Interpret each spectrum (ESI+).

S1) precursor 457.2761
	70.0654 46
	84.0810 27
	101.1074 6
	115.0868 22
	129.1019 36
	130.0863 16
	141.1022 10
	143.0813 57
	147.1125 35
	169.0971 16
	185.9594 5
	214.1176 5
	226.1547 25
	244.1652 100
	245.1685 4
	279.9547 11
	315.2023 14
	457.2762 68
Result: Likely formula C20H36N6O6 ([M+H]+, ion C20H37N6O6+). Class: Polypeptides. RT 19 s.
Structure candidates for C20H36N6O6 [M+H]+, most likely first: CC(N)C(=O)NC(C)C(=O)NC(C)C(=O)N1CCCC1C(=O)NC(CCCCN)C(=O)O (in silico) 17% | something else 83%
Annotated peaks: 70.0654 C4H8N+ | 84.0810 C5H10N+ | 101.1074 C5H13N2+ | 115.0868 C5H11N2O+ | 129.1019 C6H13N2O+ | 130.0863 C6H12NO2+ | 141.1022 C7H13N2O+ | 143.0813 C6H11N2O2+ | 147.1125 C6H15N2O2+ | 169.0971 C8H13N2O2+ | 214.1176 C9H16N3O3+ | 226.1547 C11H20N3O2+ | 244.1652 C11H22N3O3+ | 315.2023 C14H27N4O4+ | 457.2762 C20H37N6O6+ (precursor)

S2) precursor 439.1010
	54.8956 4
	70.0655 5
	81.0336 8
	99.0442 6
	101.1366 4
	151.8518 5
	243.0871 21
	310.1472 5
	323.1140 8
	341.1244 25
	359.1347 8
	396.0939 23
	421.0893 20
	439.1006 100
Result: Ion formula C17H20N4O8P+; adduct and structure open. RT 130 s.
Annotated peaks: 70.0655 C4H8N+ | 81.0336 C5H5O+ | 99.0442 C5H7O2+ | 323.1140 C15H20N2O4P+ | 341.1244 C17H17N4O4+ | 359.1347 C17H19N4O5+ | 396.0939 C16H19N3O7P+ | 421.0893 C17H18N4O7P+ | 439.1006 C17H20N4O8P+ (precursor)

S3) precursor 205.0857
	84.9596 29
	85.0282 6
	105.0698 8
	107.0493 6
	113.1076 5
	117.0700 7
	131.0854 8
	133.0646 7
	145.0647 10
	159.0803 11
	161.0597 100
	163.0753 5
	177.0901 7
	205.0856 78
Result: Ion formula C12H13O3+; adduct and structure open. RT 150 s.
Annotated peaks: 85.0282 C4H5O2+ | 105.0698 C8H9+ | 107.0493 C7H7O+ | 117.0700 C9H9+ | 131.0854 C10H11+ | 133.0646 C9H9O+ | 145.0647 C10H9O+ | 159.0803 C11H11O+ | 161.0597 C10H9O2+ | 163.0753 C10H11O2+ | 177.0901 C11H13O2+ | 205.0856 C12H13O3+ (precursor)

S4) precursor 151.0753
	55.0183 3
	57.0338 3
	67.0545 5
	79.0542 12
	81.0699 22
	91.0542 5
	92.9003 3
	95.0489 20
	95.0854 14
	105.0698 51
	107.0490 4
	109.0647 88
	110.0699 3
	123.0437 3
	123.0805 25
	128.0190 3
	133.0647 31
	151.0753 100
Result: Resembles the [M+H-H2O]+ spectrum of Tropic acid (O=C(O)C(CO)c1ccccc1, m/z 149.0597); the precursor differs by +H2. (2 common, 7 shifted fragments) Ion formula C9H11O2+. Probably two more hydrogens (a reduced form); the site is not known. The scaffold is a hypothesis. RT 164 s.
Annotated peaks: 79.0542 C6H7+ | 81.0699 C6H9+ | 91.0542 C7H7+ | 95.0489 C6H7O+ | 95.0854 C7H11+ | 105.0698 C8H9+ | 107.0490 C7H7O+ | 109.0647 C7H9O+ | 123.0805 C8H11O+ | 133.0647 C9H9O+ | 151.0753 C9H11O2+ (precursor)

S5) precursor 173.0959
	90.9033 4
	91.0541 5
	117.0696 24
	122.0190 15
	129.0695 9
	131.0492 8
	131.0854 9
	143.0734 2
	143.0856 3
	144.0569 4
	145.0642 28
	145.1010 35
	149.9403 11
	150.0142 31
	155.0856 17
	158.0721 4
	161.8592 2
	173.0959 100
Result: Ion formula C12H13O+; adduct and structure open. RT 239 s.
Structure candidates for C12H14O2 [M+H-H2O]+, most likely first: Ligustilide, CCCC=C1OC(=O)C2=C1CCC=C2 8% | 1-(2-methyl-1-benzofuran-3-yl)propan-1-ol, CCC(O)c1c(C)oc2ccccc12 4% | 6,7,8,9-tetrahydro-5aH-dibenzofuran-9a-ol, OC12CCCCC1Oc1ccccc12 4% | something else 84%
Annotated peaks: 91.0541 C7H7+ | 117.0696 C9H9+ | 129.0695 C10H9+ | 131.0492 C9H7O+ | 131.0854 C10H11+ | 143.0856 C11H11+ | 144.0569 C10H8O+• | 145.0642 C10H9O+ | 145.1010 C11H13+ | 155.0856 C12H11+ | 158.0721 C11H10O+• | 173.0959 C12H13O+ (precursor)

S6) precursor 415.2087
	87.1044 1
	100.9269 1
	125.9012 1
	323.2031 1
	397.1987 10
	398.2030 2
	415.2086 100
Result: Ion formula C22H32NaO6+; adduct and structure open. RT 255 s.
Annotated peaks: 397.1987 C22H30NaO5+ | 415.2086 C22H32NaO6+ (precursor)

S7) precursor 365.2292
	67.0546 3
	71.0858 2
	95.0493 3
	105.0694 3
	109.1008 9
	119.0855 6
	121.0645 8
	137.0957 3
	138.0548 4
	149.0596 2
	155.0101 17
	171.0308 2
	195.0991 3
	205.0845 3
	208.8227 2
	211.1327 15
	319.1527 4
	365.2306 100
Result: Ion formula C19H34NaO5+; adduct and structure open. Another ion of the same compound would help confirm this. RT 284 s.
Annotated peaks: 67.0546 C5H7+ | 71.0858 C5H11+ | 95.0493 C6H7O+ | 105.0694 C8H9+ | 109.1008 C8H13+ | 119.0855 C9H11+ | 121.0645 C8H9O+ | 137.0957 C9H13O+ | 149.0596 C9H9O2+ | 195.0991 C9H16NaO3+ | 211.1327 C12H19O3+ | 365.2306 C19H34NaO5+ (precursor)

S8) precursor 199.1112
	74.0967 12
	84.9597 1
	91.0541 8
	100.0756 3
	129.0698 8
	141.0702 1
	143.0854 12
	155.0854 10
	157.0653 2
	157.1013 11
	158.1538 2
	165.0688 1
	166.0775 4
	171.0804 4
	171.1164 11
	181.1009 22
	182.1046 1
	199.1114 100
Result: Ion formula C14H15O+; adduct and structure open. RT 286 s.
Annotated peaks: 91.0541 C7H7+ | 129.0698 C10H9+ | 141.0702 C11H9+ | 143.0854 C11H11+ | 155.0854 C12H11+ | 157.0653 C11H9O+ | 157.1013 C12H13+ | 165.0688 C13H9+ | 166.0775 C13H10+• | 171.0804 C12H11O+ | 171.1164 C13H15+ | 181.1009 C14H13+ | 199.1114 C14H15O+ (precursor)

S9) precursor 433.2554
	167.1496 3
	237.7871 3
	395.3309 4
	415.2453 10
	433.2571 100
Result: Ion formula C23H38NaO6+; adduct and structure open. RT 288 s.
Annotated peaks: 415.2453 C23H36NaO5+ | 433.2571 C23H38NaO6+ (precursor)

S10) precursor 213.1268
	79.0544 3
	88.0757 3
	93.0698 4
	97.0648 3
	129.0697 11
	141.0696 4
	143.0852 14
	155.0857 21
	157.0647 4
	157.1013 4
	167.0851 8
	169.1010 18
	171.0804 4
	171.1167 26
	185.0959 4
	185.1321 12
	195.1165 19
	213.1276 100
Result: Ion formula C15H17O+; adduct and structure open. RT 291 s.
Annotated peaks: 79.0544 C6H7+ | 93.0698 C7H9+ | 97.0648 C6H9O+ | 129.0697 C10H9+ | 141.0696 C11H9+ | 143.0852 C11H11+ | 155.0857 C12H11+ | 157.0647 C11H9O+ | 157.1013 C12H13+ | 167.0851 C13H11+ | 169.1010 C13H13+ | 171.0804 C12H11O+ | 171.1167 C13H15+ | 185.0959 C13H13O+ | 185.1321 C14H17+ | 195.1165 C15H15+ | 213.1276 C15H17O+ (precursor)

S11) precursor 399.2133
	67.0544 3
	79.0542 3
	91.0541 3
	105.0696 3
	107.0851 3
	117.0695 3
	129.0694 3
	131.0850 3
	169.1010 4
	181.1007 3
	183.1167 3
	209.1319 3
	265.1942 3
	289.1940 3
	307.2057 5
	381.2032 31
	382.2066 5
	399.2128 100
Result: Likely formula C22H32O5 ([M+Na]+, ion C22H32NaO5+). RT 295 s.
Structure candidates for C22H32O5 [M+Na]+, most likely first: 17-hydroxy-E4-neuroprostane, CCC=CCC(O)C=CC1C(O)CC(=O)C1CC=CCC=CCCC(=O)O 14% | 13-epi-13-D4t-NeuroP, CCC1C(=O)CC(O)C1C=CC(O)CC=CCC=CCC=CCCC(=O)O 5% | CCC=CCC=CCC1C(=O)CC(O)C1C=CC(O)CC=CCCC(=O)O 4% | CCC=CCC1C(=O)CC(O)C1C=CC(O)CC=CCC=CCCC(=O)O 3% | something else 74%
Annotated peaks: 67.0544 C5H7+ | 79.0542 C6H7+ | 91.0541 C7H7+ | 105.0696 C8H9+ | 107.0851 C8H11+ | 117.0695 C9H9+ | 129.0694 C10H9+ | 131.0850 C10H11+ | 169.1010 C13H13+ | 181.1007 C14H13+ | 183.1167 C14H15+ | 209.1319 C16H17+ | 265.1942 C20H25+ | 307.2057 C22H27O+ | 381.2032 C22H30NaO4+ | 399.2128 C22H32NaO5+ (precursor)

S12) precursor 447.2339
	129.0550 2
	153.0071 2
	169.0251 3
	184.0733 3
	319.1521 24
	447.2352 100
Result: Ion formula C23H36NaO7+; adduct and structure open. RT 304 s.
Annotated peaks: 129.0550 C6H9O3+ | 169.0251 C9H6NaO2+ | 184.0733 C9H12O4+• | 319.1521 C16H24NaO5+ | 447.2352 C23H36NaO7+ (precursor)

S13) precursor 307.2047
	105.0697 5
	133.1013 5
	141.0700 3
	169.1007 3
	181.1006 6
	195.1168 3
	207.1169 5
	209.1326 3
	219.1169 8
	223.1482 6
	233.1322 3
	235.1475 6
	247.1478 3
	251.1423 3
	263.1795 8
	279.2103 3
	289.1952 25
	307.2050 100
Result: Ion formula C22H27O+; adduct and structure open. RT 311 s.
Annotated peaks: 105.0697 C8H9+ | 133.1013 C10H13+ | 141.0700 C11H9+ | 169.1007 C13H13+ | 181.1006 C14H13+ | 195.1168 C15H15+ | 207.1169 C16H15+ | 209.1326 C16H17+ | 219.1169 C17H15+ | 223.1482 C17H19+ | 233.1322 C18H17+ | 235.1475 C18H19+ | 247.1478 C19H19+ | 251.1423 C18H19O+ | 263.1795 C20H23+ | 279.2103 C21H27+ | 289.1952 C22H25+ | 307.2050 C22H27O+ (precursor)

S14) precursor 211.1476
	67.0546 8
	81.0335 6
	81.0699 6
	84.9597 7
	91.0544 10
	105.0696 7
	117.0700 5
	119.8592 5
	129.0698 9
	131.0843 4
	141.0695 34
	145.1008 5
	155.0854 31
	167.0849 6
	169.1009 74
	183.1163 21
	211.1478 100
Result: Ion formula C16H19+; adduct and structure open. RT 312 s.
Annotated peaks: 67.0546 C5H7+ | 81.0699 C6H9+ | 91.0544 C7H7+ | 105.0696 C8H9+ | 117.0700 C9H9+ | 129.0698 C10H9+ | 141.0695 C11H9+ | 145.1008 C11H13+ | 155.0854 C12H11+ | 167.0849 C13H11+ | 169.1009 C13H13+ | 183.1163 C14H15+ | 211.1478 C16H19+ (precursor)

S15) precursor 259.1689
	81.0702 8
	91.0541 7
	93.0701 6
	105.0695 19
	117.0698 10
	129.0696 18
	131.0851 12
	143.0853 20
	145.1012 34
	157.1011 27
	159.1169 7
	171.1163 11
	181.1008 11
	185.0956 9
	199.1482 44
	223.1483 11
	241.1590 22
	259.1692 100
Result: Ion formula C17H23O2+; adduct and structure open. RT 317 s.
Annotated peaks: 81.0702 C6H9+ | 91.0541 C7H7+ | 93.0701 C7H9+ | 105.0695 C8H9+ | 117.0698 C9H9+ | 129.0696 C10H9+ | 131.0851 C10H11+ | 143.0853 C11H11+ | 145.1012 C11H13+ | 157.1011 C12H13+ | 159.1169 C12H15+ | 171.1163 C13H15+ | 181.1008 C14H13+ | 185.0956 C13H13O+ | 199.1482 C15H19+ | 223.1483 C17H19+ | 241.1590 C17H21O+ | 259.1692 C17H23O2+ (precursor)

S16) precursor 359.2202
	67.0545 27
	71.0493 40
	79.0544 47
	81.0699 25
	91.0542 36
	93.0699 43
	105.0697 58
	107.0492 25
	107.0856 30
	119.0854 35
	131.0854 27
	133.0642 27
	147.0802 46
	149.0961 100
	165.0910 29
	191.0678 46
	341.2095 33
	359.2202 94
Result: Ion formula C22H31O4+; adduct and structure open. RT 317 s.
Annotated peaks: 67.0545 C5H7+ | 71.0493 C4H7O+ | 79.0544 C6H7+ | 81.0699 C6H9+ | 91.0542 C7H7+ | 93.0699 C7H9+ | 105.0697 C8H9+ | 107.0492 C7H7O+ | 107.0856 C8H11+ | 119.0854 C9H11+ | 131.0854 C10H11+ | 133.0642 C9H9O+ | 147.0802 C10H11O+ | 149.0961 C10H13O+ | 165.0910 C10H13O2+ | 341.2095 C22H29O3+ | 359.2202 C22H31O4+ (precursor)

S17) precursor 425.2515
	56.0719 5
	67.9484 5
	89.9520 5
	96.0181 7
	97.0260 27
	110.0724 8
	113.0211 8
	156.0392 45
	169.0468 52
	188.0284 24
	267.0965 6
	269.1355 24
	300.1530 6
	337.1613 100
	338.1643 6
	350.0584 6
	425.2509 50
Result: Likely formula C21H38O7 ([M+Na]+, ion C21H38NaO7+). RT 320 s.
Annotated peaks: 97.0260 C3H6NaO2+ | 113.0211 C3H6NaO3+ | 169.0468 C6H10NaO4+ | 269.1355 C12H22NaO5+ | 337.1613 C16H26NaO6+ | 425.2509 C21H38NaO7+ (precursor)

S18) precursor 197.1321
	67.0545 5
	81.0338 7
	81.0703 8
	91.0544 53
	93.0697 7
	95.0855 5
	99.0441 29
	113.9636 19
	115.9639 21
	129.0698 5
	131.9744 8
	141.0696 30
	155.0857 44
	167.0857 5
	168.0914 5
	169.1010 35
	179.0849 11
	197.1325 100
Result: Ion formula C15H17+; adduct and structure open. RT 326 s.
Annotated peaks: 67.0545 C5H7+ | 81.0703 C6H9+ | 91.0544 C7H7+ | 93.0697 C7H9+ | 95.0855 C7H11+ | 129.0698 C10H9+ | 141.0696 C11H9+ | 155.0857 C12H11+ | 167.0857 C13H11+ | 169.1010 C13H13+ | 197.1325 C15H17+ (precursor)

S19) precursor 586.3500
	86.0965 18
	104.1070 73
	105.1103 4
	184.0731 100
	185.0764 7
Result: Lipid PC 22:4 (C30H52NO8P, [M+H]+); chains and positions are not fixed. RT 327 s.
Annotated peaks: 86.0965 C5H12N+ | 104.1070 C5H14NO+ | 184.0731 C5H15NO4P+

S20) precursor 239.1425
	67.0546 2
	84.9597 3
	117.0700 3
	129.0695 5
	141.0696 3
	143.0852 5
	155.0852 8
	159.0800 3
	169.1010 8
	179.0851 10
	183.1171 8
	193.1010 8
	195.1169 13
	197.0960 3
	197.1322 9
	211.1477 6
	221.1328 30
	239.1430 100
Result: Ion formula C17H19O+; adduct and structure open. RT 331 s.
Annotated peaks: 67.0546 C5H7+ | 117.0700 C9H9+ | 129.0695 C10H9+ | 141.0696 C11H9+ | 143.0852 C11H11+ | 155.0852 C12H11+ | 159.0800 C11H11O+ | 169.1010 C13H13+ | 179.0851 C14H11+ | 183.1171 C14H15+ | 193.1010 C15H13+ | 195.1169 C15H15+ | 197.0960 C14H13O+ | 197.1322 C15H17+ | 211.1477 C16H19+ | 221.1328 C17H17+ | 239.1430 C17H19O+ (precursor)

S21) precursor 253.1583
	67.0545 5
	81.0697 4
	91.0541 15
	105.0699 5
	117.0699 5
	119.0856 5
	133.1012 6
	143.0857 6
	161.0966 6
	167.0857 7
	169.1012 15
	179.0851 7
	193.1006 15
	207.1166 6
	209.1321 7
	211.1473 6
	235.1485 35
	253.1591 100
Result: Ion formula C18H21O+; adduct and structure open. RT 335 s.
Annotated peaks: 67.0545 C5H7+ | 81.0697 C6H9+ | 91.0541 C7H7+ | 105.0699 C8H9+ | 117.0699 C9H9+ | 119.0856 C9H11+ | 133.1012 C10H13+ | 143.0857 C11H11+ | 161.0966 C11H13O+ | 167.0857 C13H11+ | 169.1012 C13H13+ | 179.0851 C14H11+ | 193.1006 C15H13+ | 207.1166 C16H15+ | 209.1321 C16H17+ | 211.1473 C16H19+ | 235.1485 C18H19+ | 253.1591 C18H21O+ (precursor)

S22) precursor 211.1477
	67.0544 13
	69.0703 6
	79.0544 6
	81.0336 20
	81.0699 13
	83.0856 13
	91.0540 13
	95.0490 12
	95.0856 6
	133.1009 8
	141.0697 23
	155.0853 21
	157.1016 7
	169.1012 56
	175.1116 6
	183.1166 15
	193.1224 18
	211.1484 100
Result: Ion formula C16H19+; adduct and structure open. RT 354 s.
Annotated peaks: 67.0544 C5H7+ | 69.0703 C5H9+ | 79.0544 C6H7+ | 81.0699 C6H9+ | 83.0856 C6H11+ | 91.0540 C7H7+ | 95.0856 C7H11+ | 133.1009 C10H13+ | 141.0697 C11H9+ | 155.0853 C12H11+ | 157.1016 C12H13+ | 169.1012 C13H13+ | 183.1166 C14H15+ | 211.1484 C16H19+ (precursor)

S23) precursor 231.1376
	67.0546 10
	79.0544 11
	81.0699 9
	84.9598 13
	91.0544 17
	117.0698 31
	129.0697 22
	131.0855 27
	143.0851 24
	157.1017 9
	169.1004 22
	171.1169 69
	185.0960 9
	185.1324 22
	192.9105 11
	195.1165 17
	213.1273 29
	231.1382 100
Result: Ion formula C15H19O2+; adduct and structure open. RT 360 s.
Annotated peaks: 67.0546 C5H7+ | 79.0544 C6H7+ | 81.0699 C6H9+ | 91.0544 C7H7+ | 117.0698 C9H9+ | 129.0697 C10H9+ | 131.0855 C10H11+ | 143.0851 C11H11+ | 157.1017 C12H13+ | 169.1004 C13H13+ | 171.1169 C13H15+ | 185.0960 C13H13O+ | 185.1324 C14H17+ | 195.1165 C15H15+ | 213.1273 C15H17O+ | 231.1382 C15H19O2+ (precursor)

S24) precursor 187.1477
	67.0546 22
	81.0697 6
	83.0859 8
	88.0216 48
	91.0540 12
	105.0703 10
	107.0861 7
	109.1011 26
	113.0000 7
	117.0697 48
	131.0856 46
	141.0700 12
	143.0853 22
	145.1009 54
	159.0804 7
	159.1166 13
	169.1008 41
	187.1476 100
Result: Ion formula C14H19+; adduct and structure open. RT 370 s.
Annotated peaks: 67.0546 C5H7+ | 81.0697 C6H9+ | 83.0859 C6H11+ | 91.0540 C7H7+ | 105.0703 C8H9+ | 107.0861 C8H11+ | 109.1011 C8H13+ | 117.0697 C9H9+ | 131.0856 C10H11+ | 143.0853 C11H11+ | 145.1009 C11H13+ | 159.1166 C12H15+ | 187.1476 C14H19+ (precursor)

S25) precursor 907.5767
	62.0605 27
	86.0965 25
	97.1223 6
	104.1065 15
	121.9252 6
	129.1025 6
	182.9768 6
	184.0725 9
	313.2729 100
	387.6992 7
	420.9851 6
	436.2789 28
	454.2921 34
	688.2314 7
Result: Ion formula C42H89N2O14P2+; adduct and structure open. RT 372 s.
Annotated peaks: 62.0605 C2H8NO+ | 86.0965 C5H12N+ | 104.1065 C5H14NO+ | 129.1025 C6H13N2O+ | 184.0725 C5H15NO4P+ | 313.2729 C19H37O3+ | 454.2921 C21H45NO7P+

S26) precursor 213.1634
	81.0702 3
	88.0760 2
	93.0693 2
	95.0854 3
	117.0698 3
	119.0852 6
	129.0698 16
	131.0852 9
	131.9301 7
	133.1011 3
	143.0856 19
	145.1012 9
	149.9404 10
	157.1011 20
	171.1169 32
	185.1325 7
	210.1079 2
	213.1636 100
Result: Ion formula C16H21+; adduct and structure open. RT 377 s.
Annotated peaks: 81.0702 C6H9+ | 93.0693 C7H9+ | 95.0854 C7H11+ | 117.0698 C9H9+ | 119.0852 C9H11+ | 129.0698 C10H9+ | 131.0852 C10H11+ | 133.1011 C10H13+ | 143.0856 C11H11+ | 145.1012 C11H13+ | 157.1011 C12H13+ | 171.1169 C13H15+ | 185.1325 C14H17+ | 213.1636 C16H21+ (precursor)

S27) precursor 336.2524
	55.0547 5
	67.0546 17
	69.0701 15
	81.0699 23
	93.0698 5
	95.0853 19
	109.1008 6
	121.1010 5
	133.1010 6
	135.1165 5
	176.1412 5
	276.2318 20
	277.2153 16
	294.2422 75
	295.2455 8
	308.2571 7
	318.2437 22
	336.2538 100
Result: Ion formula C20H34NO3+; adduct and structure open. RT 389 s.
Annotated peaks: 55.0547 C4H7+ | 67.0546 C5H7+ | 69.0701 C5H9+ | 81.0699 C6H9+ | 93.0698 C7H9+ | 95.0853 C7H11+ | 109.1008 C8H13+ | 121.1010 C9H13+ | 133.1010 C10H13+ | 135.1165 C10H15+ | 276.2318 C18H30NO+ | 277.2153 C18H29O2+ | 294.2422 C18H32NO2+ | 308.2571 C19H34NO2+ | 318.2437 C20H32NO2+ | 336.2538 C20H34NO3+ (precursor)

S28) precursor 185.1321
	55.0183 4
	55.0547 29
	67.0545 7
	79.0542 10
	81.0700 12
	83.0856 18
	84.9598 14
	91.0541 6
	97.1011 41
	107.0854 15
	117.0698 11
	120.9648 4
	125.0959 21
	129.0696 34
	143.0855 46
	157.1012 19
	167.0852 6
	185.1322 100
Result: Ion formula C14H17+; adduct and structure open. RT 392 s.
Annotated peaks: 55.0547 C4H7+ | 67.0545 C5H7+ | 79.0542 C6H7+ | 81.0700 C6H9+ | 83.0856 C6H11+ | 91.0541 C7H7+ | 97.1011 C7H13+ | 107.0854 C8H11+ | 117.0698 C9H9+ | 129.0696 C10H9+ | 143.0855 C11H11+ | 157.1012 C12H13+ | 185.1322 C14H17+ (precursor)

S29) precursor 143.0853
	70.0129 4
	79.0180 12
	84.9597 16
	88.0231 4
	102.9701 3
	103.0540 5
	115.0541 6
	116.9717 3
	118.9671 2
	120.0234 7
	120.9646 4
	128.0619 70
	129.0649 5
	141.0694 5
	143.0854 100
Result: Ion formula C11H11+; adduct and structure open. Possibly formed in the source. RT 392 s.
Annotated peaks: 103.0540 C8H7+ | 115.0541 C9H7+ | 128.0619 C10H8+• | 143.0854 C11H11+ (precursor)

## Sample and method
Source: Mus musculus
Instrument: Q Exactive
Preparation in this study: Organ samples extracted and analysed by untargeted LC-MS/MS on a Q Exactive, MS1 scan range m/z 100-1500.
Sample: sex: female; material: heart
Study: ABX 3D Mouse Plates 22-28
